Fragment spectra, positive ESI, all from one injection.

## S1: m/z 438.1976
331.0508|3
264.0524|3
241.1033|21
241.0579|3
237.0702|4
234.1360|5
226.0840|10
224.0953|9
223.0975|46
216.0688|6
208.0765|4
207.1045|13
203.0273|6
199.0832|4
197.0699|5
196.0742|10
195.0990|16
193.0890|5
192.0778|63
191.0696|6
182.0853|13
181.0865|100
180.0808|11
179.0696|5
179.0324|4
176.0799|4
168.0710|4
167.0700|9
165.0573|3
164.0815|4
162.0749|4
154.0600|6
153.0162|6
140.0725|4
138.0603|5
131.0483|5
Ion C18H32NO11+, likely [M+NH4]+ of C18H28O11; structure open. Estimated probability 0.94. RT = 98 s.
Fragment ions: 131.0483 C9H7O+ | 167.0700 C9H11O3+ | 179.0696 C10H11O3+ | 180.0808 C13H10N+ | 181.0865 C10H13O3+ | 191.0696 C11H11O3+ | 192.0778 C11H12O3+• | 196.0742 C13H10NO+ | 207.1045 C15H13N+• | 223.0975 C12H15O4+

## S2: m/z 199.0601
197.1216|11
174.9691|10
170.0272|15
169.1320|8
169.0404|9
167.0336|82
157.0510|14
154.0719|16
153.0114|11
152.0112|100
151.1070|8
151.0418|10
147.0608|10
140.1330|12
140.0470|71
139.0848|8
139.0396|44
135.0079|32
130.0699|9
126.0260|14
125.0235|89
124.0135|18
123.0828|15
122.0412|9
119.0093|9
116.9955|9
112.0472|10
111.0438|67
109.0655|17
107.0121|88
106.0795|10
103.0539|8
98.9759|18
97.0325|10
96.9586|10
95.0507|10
The ion is C9H11O5+. Estimated probability 0.99. RT = 125 s.
Fragment ions: 103.0539 C8H7+ (CH4O5 lost) | 109.0655 C7H9O+ (C2H2O4 lost) | 111.0438 C6H7O2+ (C3H4O3 lost) | 125.0235 C6H5O3+ (C3H6O2 lost) | 139.0396 C7H7O3+ (C2H4O2 lost) | 140.0470 C7H8O3+• | 152.0112 C7H4O4+• | 167.0336 C8H7O4+ (CH4O lost)

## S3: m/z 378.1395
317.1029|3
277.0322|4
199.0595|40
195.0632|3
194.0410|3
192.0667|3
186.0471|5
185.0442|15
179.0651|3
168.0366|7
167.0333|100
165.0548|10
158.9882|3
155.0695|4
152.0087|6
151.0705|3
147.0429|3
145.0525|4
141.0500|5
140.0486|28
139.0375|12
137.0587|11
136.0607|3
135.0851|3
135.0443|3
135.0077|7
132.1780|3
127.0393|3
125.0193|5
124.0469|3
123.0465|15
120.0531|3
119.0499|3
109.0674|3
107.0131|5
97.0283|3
The ion is C15H24NO10+. Estimated probability 1.00. RT = 125 s.
Fragment ions: 137.0587 C8H9O2+ | 165.0548 C9H9O3+ | 167.0333 C8H7O4+ | 185.0442 C8H9O5+ (C7H15NO5 lost) | 199.0595 C9H11O5+ (C6H13NO5 lost)

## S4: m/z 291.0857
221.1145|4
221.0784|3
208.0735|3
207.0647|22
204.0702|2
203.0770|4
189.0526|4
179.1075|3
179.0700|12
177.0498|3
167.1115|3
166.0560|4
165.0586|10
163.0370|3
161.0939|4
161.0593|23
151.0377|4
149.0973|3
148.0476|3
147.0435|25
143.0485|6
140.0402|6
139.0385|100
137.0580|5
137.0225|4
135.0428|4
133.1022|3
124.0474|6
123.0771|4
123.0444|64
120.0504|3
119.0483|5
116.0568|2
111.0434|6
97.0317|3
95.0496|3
C15H14O6, [M+H]+: epicatechin or an isomer (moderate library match). OC1Cc2c(O)cc(O)cc2OC1c1ccc(O)c(O)c1 The isomer 3`,4,4`,5,7-Pentahydroxyflavan (Oc1cc(O)c2c(c1)OC(c1ccc(O)c(O)c1)CC2O) fits about as well. Class: Phenylpropanoids and polyketides / Flavonoids. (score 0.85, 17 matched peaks). RT = 147 s.
Fragment ions: 95.0496 C6H7O+ (C9H8O5 lost) | 111.0434 C6H7O2+ (C9H8O4 lost) | 119.0483 C8H7O+ (C7H8O5 lost) | 123.0444 C7H7O2+ (C8H8O4 lost) | 135.0428 C8H7O2+ (C7H8O4 lost) | 137.0225 C7H5O3+ (C8H10O3 lost) | 139.0385 C7H7O3+ (C8H8O3 lost) | 143.0485 C10H7O+ (C5H8O5 lost) | 147.0435 C9H7O2+ (C6H8O4 lost) | 151.0377 C8H7O3+ (C7H8O3 lost) | 161.0593 C10H9O2+ (C5H6O4 lost) | 179.0700 C10H11O3+ (C5H4O3 lost) | 207.0647 C11H11O4+ (C4H4O2 lost)

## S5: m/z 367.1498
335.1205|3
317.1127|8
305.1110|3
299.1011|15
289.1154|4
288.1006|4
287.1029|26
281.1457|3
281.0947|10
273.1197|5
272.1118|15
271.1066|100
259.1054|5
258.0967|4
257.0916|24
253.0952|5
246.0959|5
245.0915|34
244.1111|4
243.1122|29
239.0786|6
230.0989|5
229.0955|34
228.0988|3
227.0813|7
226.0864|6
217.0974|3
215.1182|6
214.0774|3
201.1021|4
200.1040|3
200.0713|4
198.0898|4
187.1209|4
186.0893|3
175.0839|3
Ion C17H23N2O7+, likely [M+H]+ of C17H22N2O7; structure open. Estimated probability 0.95. RT = 150 s.
Fragment ions: 200.0713 C12H10NO2+ (C5H13NO5 lost) | 201.1021 C12H13N2O+ (C5H10O6 lost) | 215.1182 C13H15N2O+ (C4H8O6 lost) | 226.0864 C14H12NO2+ (C3H11NO5 lost) | 229.0955 C13H13N2O2+ (C4H10O5 lost) | 243.1122 C14H15N2O2+ (C3H8O5 lost) | 245.0915 C13H13N2O3+ (C4H10O4 lost) | 253.0952 C15H13N2O2+ (C2H10O5 lost) | 257.0916 C14H13N2O3+ (C3H10O4 lost) | 271.1066 C15H15N2O3+ (C2H8O4 lost) | 287.1029 C15H15N2O4+ (C2H8O3 lost) | 299.1011 C16H15N2O4+ (CH8O3 lost) | 317.1127 C16H17N2O5+ (CH6O2 lost)

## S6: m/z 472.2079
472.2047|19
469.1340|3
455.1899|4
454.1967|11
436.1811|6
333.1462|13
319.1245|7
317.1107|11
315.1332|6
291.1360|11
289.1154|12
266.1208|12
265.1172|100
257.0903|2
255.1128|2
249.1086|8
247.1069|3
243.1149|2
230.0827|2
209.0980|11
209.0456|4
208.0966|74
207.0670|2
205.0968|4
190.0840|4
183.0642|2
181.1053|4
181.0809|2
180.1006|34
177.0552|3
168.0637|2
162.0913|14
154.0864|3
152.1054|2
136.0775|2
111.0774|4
The ion is C24H30N3O7+. Estimated probability 0.94. RT = 165 s.
Fragment ions: 162.0913 C10H12NO+ | 180.1006 C10H14NO2+ | 208.0966 C11H14NO3+ | 249.1086 C9H17N2O6+ | 265.1172 C13H17N2O4+ | 289.1154 C12H19NO7+• | 315.1332 C17H19N2O4+ (C7H11NO3 lost) | 317.1107 C16H17N2O5+ (C8H13NO2 lost) | 454.1967 C24H28N3O6+ (H2O lost) | 472.2047 C24H30N3O7+ precursor

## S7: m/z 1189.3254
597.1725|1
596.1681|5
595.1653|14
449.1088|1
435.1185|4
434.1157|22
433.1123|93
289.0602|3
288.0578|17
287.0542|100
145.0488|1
The ion is C54H61O30+. Likely class: Flavonoids. Estimated probability 0.99. RT = 184 s.
Possible structures for C27H30O15 [2M+H]+ (probability): 0.30 Kaempferol-3-O-glucoside-7-O-rhamnoside, CC1OC(Oc2cc(O)c3c(=O)c(OC4OC(CO)C(O)C(O)C4O)c(-c4ccc(O)cc4)oc3c2)C(O)C(O)C1O | 0.70 other
Fragment ions: 287.0542 C15H11O6+ | 433.1123 C21H21O10+

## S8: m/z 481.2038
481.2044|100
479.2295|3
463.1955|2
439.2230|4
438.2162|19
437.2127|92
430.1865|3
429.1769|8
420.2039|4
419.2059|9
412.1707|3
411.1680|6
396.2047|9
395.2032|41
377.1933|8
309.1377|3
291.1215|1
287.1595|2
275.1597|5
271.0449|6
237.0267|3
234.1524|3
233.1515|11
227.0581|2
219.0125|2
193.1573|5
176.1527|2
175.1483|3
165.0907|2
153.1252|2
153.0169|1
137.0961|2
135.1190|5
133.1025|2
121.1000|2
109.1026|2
Ion C22H34NaO10+, likely [M+Na]+ of C22H34O10; structure open. Estimated probability 0.92. RT = 216 s.
Fragment ions: 193.1573 C13H21O+ | 233.1515 C13H22NaO2+ | 271.0449 C11H11O8+ | 275.1597 C15H24NaO3+ | 395.2032 C19H32NaO7+ (C3H2O3 lost) | 419.2059 C21H32NaO7+ (CH2O3 lost) | 429.1769 C20H29O10+ (C2H5Na lost) | 437.2127 C21H34NaO8+ (CO2 lost) | 481.2044 C22H34NaO10+ precursor

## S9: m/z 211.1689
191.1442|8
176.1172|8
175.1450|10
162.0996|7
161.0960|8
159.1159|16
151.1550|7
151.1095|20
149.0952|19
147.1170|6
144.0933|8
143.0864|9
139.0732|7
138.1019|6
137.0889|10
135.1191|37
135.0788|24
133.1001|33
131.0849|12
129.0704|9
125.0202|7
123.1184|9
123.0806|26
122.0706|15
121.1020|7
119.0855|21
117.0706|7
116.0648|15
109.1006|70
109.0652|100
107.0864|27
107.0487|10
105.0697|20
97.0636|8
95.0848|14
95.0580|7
The ion is C13H23O2+. Estimated probability 0.99. RT = 234 s.
Fragment ions: 95.0848 C7H11+ (C6H12O2 lost) | 105.0697 C8H9+ (C5H14O2 lost) | 107.0487 C7H7O+ (C6H16O lost) | 109.0652 C7H9O+ (C6H14O lost) | 109.1006 C8H13+ (C5H10O2 lost) | 121.1020 C9H13+ (C4H10O2 lost) | 123.0806 C8H11O+ (C5H12O lost) | 131.0849 C10H11+ (C3H12O2 lost) | 133.1001 C10H13+ (C3H10O2 lost) | 147.1170 C11H15+ (C2H8O2 lost) | 149.0952 C10H13O+ (C3H10O lost) | 159.1159 C12H15+ (CH8O2 lost)

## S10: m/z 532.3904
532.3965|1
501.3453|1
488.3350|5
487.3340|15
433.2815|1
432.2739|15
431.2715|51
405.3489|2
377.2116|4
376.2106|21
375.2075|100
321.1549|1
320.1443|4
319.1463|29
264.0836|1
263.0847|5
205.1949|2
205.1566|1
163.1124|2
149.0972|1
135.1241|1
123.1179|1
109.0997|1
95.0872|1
The ion is C32H55NO3P+. Likely class: Benzene and substituted derivatives. Estimated probability 0.98. RT = 520 s.
Fragment ions: 319.1463 C18H24O3P+ | 375.2075 C22H32O3P+ (C10H23N lost) | 431.2715 C26H40O3P+ (C6H15N lost) | 487.3340 C30H48O3P+ (C2H7N lost) | 532.3965 C32H55NO3P+ precursor

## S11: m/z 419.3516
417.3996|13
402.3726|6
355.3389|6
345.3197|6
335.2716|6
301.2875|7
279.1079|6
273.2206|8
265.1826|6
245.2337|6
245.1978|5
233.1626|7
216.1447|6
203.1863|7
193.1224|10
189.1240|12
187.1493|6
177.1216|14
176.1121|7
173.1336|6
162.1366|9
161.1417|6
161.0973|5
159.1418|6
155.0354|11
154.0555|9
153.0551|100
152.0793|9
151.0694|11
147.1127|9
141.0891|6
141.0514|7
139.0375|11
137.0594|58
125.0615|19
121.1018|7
The ion is C27H47O3+. Estimated probability 0.90. RT = 558 s.
Fragment ions: 121.1018 C9H13+ | 137.0594 C8H9O2+ | 153.0551 C8H9O3+ | 193.1224 C12H17O2+ | 273.2206 C19H29O+ (C8H18O2 lost) | 301.2875 C22H37+ (C5H10O3 lost) | 335.2716 C25H35+ (C2H12O3 lost)

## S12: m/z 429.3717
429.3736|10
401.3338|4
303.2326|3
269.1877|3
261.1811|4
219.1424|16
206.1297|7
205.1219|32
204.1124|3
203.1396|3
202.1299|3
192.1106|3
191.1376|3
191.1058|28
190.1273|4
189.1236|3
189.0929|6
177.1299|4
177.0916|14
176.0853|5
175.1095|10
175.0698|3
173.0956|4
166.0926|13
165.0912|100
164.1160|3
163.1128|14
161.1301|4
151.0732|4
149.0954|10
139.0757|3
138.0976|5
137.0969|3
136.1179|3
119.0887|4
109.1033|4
The ion is C29H49O2+. Estimated probability 0.99. RT = 569 s.
Fragment ions: 149.0954 C10H13O+ | 165.0912 C10H13O2+ | 177.0916 C11H13O2+ | 191.1058 C12H15O2+ | 205.1219 C13H17O2+ | 429.3736 C29H49O2+ precursor

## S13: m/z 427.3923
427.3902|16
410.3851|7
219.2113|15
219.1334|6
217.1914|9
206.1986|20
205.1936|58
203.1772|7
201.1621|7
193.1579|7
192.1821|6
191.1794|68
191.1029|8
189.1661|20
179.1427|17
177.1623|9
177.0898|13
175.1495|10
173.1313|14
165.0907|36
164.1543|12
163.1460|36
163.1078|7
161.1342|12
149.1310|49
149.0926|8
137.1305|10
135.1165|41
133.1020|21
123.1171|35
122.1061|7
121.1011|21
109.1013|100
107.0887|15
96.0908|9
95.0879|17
Ion C30H51O+, likely [M+H]+ of C30H50O; structure open. Estimated probability 0.93. RT = 590 s.
Fragment ions: 109.1013 C8H13+ | 121.1011 C9H13+ | 123.1171 C9H15+ | 133.1020 C10H13+ | 135.1165 C10H15+ | 173.1313 C13H17+ | 179.1427 C12H19O+ | 191.1794 C14H23+ | 193.1579 C13H21O+ | 205.1936 C15H25+ | 219.2113 C16H27+ | 427.3902 C30H51O+ precursor

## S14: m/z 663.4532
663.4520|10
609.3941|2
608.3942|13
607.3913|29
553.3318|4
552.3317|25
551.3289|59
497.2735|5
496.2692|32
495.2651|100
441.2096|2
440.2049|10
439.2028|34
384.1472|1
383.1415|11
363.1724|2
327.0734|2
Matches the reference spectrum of Tris(2,4-di-tert-butylphenyl)phosphate. Formula C42H63O4P, ion [M+H]+, structure CC(C)(C)c1ccc(OP(=O)(Oc2ccc(C(C)(C)C)cc2C(C)(C)C)Oc2ccc(C(C)(C)C)cc2C(C)(C)C)c(C(C)(C)C)c1. Compound class: Organic acids and derivatives / Organic phosphoric acids and derivatives. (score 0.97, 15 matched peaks). RT = 619 s.
Fragment ions: 383.1415 C22H24O4P+ | 439.2028 C26H32O4P+ | 495.2651 C30H40O4P+ (C12H24 lost) | 551.3289 C34H48O4P+ (C8H16 lost) | 607.3913 C38H56O4P+ (C4H8 lost) | 663.4520 C42H64O4P+ precursor

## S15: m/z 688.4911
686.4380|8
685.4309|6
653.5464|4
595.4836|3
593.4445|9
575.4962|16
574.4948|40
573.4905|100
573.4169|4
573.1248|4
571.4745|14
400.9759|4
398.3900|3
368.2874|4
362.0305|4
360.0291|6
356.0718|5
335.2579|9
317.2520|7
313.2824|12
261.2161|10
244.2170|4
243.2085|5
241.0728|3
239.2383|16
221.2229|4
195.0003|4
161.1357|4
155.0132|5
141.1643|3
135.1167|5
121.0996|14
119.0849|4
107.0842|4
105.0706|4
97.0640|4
The ion is C37H71NO8P+. Likely class: Glycerophospholipids. Estimated probability 0.99. RT = 652 s.
Fragment ions: 119.0849 C9H11+ | 135.1167 C10H15+ | 335.2579 C21H35O3+

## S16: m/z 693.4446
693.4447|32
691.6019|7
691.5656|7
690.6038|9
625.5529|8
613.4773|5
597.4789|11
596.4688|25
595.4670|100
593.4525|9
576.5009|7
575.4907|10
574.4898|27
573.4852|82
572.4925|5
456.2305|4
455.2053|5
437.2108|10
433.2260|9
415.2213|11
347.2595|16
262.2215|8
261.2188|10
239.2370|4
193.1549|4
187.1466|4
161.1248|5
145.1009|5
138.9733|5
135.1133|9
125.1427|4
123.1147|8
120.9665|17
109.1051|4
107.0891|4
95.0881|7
Lipid PA 34:3 (C37H67O8P, [M+Na]+); chains and positions are not fixed. Estimated probability 0.91. RT = 677 s.
Fragment ions: 145.1009 C11H13+ | 193.1549 C11H22NaO+ | 261.2188 C16H30NaO+ | 347.2595 C22H35O3+ | 573.4852 C35H66NaO4+ (C2HO4P lost) | 595.4670 C37H64NaO4+ (H3PO4 lost) | 613.4773 C37H66NaO5+ (HPO3 lost) | 693.4447 C37H67NaO8P+ precursor

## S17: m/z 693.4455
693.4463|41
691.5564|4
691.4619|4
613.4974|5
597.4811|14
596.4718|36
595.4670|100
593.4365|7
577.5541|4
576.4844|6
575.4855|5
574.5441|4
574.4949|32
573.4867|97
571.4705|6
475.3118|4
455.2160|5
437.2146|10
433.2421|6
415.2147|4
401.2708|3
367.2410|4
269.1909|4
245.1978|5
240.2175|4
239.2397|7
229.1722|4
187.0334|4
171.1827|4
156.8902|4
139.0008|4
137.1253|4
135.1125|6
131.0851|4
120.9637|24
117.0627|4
Lipid PA 34:3 (C37H67O8P, [M+Na]+); chains and positions are not fixed. Estimated probability 0.90. RT = 709 s.
Fragment ions: 131.0851 C10H11+ | 269.1909 C19H25O+ | 571.4705 C35H64NaO4+ (C2H3O4P lost) | 573.4867 C35H66NaO4+ (C2HO4P lost) | 595.4670 C37H64NaO4+ (H3PO4 lost) | 597.4811 C37H66NaO4+ (HO4P lost) | 693.4463 C37H67NaO8P+ precursor

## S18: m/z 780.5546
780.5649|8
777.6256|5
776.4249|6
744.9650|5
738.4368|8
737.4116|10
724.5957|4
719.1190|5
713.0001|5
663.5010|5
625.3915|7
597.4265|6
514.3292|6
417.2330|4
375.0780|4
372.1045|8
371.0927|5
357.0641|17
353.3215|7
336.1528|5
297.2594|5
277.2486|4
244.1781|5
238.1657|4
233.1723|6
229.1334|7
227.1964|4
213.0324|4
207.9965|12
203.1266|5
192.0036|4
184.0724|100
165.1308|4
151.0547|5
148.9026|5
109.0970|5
Lipid: PC 36:5 (C44H78NO8P, [M+H]+). RT = 717 s.
Fragment ions: 151.0547 C12H7+ | 184.0724 C5H15NO4P+ | 203.1266 C10H19O4+ | 238.1657 C10H24NO5+ | 353.3215 C26H41+ | 514.3292 C27H49NO6P+ | 597.4265 C34H62O6P+ (C10H17NO2 lost) | 663.5010 C43H67O5+ (CH12NO3P lost)

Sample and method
Sample origin: Acer (maple)
Mass spectrometer: maXis
Extract: DCM:MeOH 2:1
Material: maple leaves
Method: maXis Q-TOF, C18, positive ESI
Dataset: 3DAtta texana fungus garden
Repository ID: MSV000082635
